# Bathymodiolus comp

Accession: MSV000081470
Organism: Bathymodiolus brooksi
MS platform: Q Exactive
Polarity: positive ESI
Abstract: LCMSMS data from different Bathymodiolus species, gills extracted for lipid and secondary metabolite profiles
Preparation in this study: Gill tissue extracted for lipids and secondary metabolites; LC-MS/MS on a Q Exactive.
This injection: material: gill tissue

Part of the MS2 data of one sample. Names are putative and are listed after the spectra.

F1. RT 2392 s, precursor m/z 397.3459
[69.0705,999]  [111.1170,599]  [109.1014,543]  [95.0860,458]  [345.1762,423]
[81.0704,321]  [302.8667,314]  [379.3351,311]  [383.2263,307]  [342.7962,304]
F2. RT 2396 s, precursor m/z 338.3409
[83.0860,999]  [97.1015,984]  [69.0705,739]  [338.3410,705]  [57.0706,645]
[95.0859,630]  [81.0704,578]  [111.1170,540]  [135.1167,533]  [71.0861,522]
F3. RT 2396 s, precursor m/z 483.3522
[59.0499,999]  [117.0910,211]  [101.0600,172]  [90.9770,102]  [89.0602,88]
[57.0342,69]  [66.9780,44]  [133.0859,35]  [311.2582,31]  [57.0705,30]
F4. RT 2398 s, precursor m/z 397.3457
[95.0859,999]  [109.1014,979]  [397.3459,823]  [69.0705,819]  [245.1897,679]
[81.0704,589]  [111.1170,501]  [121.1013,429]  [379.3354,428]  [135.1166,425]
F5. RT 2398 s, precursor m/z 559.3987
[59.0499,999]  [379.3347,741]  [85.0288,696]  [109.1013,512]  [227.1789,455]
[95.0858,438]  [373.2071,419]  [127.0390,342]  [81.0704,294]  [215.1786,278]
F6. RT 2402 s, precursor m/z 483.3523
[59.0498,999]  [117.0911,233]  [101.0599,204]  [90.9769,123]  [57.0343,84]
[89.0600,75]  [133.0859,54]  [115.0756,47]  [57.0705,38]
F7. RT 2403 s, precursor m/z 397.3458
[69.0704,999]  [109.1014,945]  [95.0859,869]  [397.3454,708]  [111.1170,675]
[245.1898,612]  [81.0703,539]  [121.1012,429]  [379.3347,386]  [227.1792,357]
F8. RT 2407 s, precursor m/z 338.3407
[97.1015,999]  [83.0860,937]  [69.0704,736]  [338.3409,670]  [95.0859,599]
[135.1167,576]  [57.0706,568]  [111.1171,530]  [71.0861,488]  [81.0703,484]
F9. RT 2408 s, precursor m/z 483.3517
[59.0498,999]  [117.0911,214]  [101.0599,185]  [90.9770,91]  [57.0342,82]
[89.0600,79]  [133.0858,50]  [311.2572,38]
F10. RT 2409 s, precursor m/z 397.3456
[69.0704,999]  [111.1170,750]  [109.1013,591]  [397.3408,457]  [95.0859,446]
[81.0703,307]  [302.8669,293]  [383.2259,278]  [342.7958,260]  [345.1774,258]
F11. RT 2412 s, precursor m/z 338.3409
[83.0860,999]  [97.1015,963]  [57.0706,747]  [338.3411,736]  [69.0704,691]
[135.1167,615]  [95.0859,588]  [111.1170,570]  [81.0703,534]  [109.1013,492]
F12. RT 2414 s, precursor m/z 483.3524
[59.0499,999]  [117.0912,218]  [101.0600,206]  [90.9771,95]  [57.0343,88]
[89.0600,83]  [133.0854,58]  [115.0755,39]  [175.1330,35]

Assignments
F1 (397.3459): Ion formula C28H45O+; adduct and structure open. Likely class: Steroids and steroid derivatives.
Peak formulas, by exact mass: 69.0705 = C5H9+; 81.0704 = C6H9+; 95.0860 = C7H11+; 109.1014 = C8H13+; 111.1170 = C8H15+
F2 (338.3409): Ion formula C22H44NO+; adduct and structure open. Likely class: Fatty Acyls. May be an in-source fragment. Estimated probability 1.00.
Peak formulas, by exact mass: 57.0706 = C4H9+; 69.0705 = C5H9+; 71.0861 = C5H11+; 81.0704 = C6H9+; 83.0860 = C6H11+; 95.0859 = C7H11+; 97.1015 = C7H13+; 111.1170 = C8H15+; 135.1167 = C10H15+; 338.3410 = precursor
F3 (483.3522): [M+H]+ of C24H50O9: PPG (8), CC(O)COC(C)COC(C)COC(C)COC(C)COC(C)COC(C)COC(C)CO, or an isomer much like it. Likely class: Organooxygen compounds. Estimated probability 0.93.
Peak formulas, by exact mass: 57.0342 = C3H5O+; 59.0499 = C3H7O+; 89.0602 = C4H9O2+; 101.0600 = C5H9O2+; 117.0910 = C6H13O2+
Ranked candidates for C24H50O9 [M+H]+: PPG (8), CC(O)COC(C)COC(C)COC(C)COC(C)COC(C)COC(C)COC(C)CO 0.43; something else 0.57
F4 (397.3457): Ion formula C28H45O+; adduct and structure open. Likely class: Steroids and steroid derivatives.
Peak formulas, by exact mass: 69.0705 = C5H9+; 81.0704 = C6H9+; 95.0859 = C7H11+; 109.1014 = C8H13+; 111.1170 = C8H15+; 121.1013 = C9H13+; 135.1166 = C10H15+; 245.1897 = C17H25O+ loss of C11H20; 397.3459 = precursor
F5 (559.3987): Ion formula C34H55O6+; adduct and structure open. Likely class: Steroids and steroid derivatives.
Peak formulas, by exact mass: 59.0499 = C3H7O+; 81.0704 = C6H9+; 85.0288 = C4H5O2+; 95.0858 = C7H11+; 109.1013 = C8H13+; 127.0390 = C6H7O3+
F6 (483.3523): Tentative: PPG (8) (C24H50O9, [M+H]+), C(C)(COC(C)COC(C)COC(C)COC(C)CO)OCC(C)OCC(C)OCC(C)O, or a close isomer. (Organooxygen compounds).
Peak formulas, by exact mass: 57.0343 = C3H5O+; 59.0498 = C3H7O+; 115.0756 = C6H11O2+; 117.0911 = C6H13O2+
F7 (397.3458): Ion formula C28H45O+; adduct and structure open. Likely class: Steroids and steroid derivatives. Estimated probability 1.00.
Peak formulas, by exact mass: 69.0704 = C5H9+; 81.0703 = C6H9+; 95.0859 = C7H11+; 109.1014 = C8H13+; 111.1170 = C8H15+; 121.1012 = C9H13+; 227.1792 = C17H23+ loss of C11H22O; 245.1898 = C17H25O+ loss of C11H20; 397.3454 = precursor
F8 (338.3407): Ion formula C22H44NO+; adduct and structure open. Likely class: Fatty Acyls. May be an in-source fragment.
Peak formulas, by exact mass: 57.0706 = C4H9+; 69.0704 = C5H9+; 71.0861 = C5H11+; 81.0703 = C6H9+; 83.0860 = C6H11+; 95.0859 = C7H11+; 97.1015 = C7H13+; 111.1171 = C8H15+; 135.1167 = C10H15+; 338.3409 = precursor
F9 (483.3517): C24H50O9, [M+H]+: PPG (8) or an isomer (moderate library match). C(OC(C)CO)C(C)OCC(C)OCC(C)OCC(C)OCC(C)OCC(C)OCC(C)O. Compound class: Organic oxygen compounds / Organooxygen compounds.
Peak formulas, by exact mass: 57.0342 = C3H5O+; 59.0498 = C3H7O+; 117.0911 = C6H13O2+
F10 (397.3456): Ion formula C28H45O+; adduct and structure open. Likely class: Steroids and steroid derivatives. Estimated probability 1.00.
Peak formulas, by exact mass: 69.0704 = C5H9+; 81.0703 = C6H9+; 95.0859 = C7H11+; 109.1013 = C8H13+; 111.1170 = C8H15+
F11 (338.3409): Ion formula C22H44NO+; adduct and structure open. Likely class: Fatty Acyls. May be an in-source fragment.
Peak formulas, by exact mass: 57.0706 = C4H9+; 69.0704 = C5H9+; 81.0703 = C6H9+; 83.0860 = C6H11+; 95.0859 = C7H11+; 97.1015 = C7H13+; 109.1013 = C8H13+; 111.1170 = C8H15+; 135.1167 = C10H15+; 338.3411 = precursor
F12 (483.3524): [M+H]+ of C24H50O9: PPG (8), CC(O)COC(C)COC(C)COC(C)COC(C)COC(C)COC(C)COC(C)CO, or an isomer much like it. Likely class: Organooxygen compounds.
Peak formulas, by exact mass: 57.0343 = C3H5O+; 59.0499 = C3H7O+; 89.0600 = C4H9O2+; 101.0600 = C5H9O2+; 117.0912 = C6H13O2+; 133.0854 = C6H13O3+
Ranked candidates for C24H50O9 [M+H]+: PPG (8), CC(O)COC(C)COC(C)COC(C)COC(C)COC(C)COC(C)COC(C)CO 0.44; something else 0.56
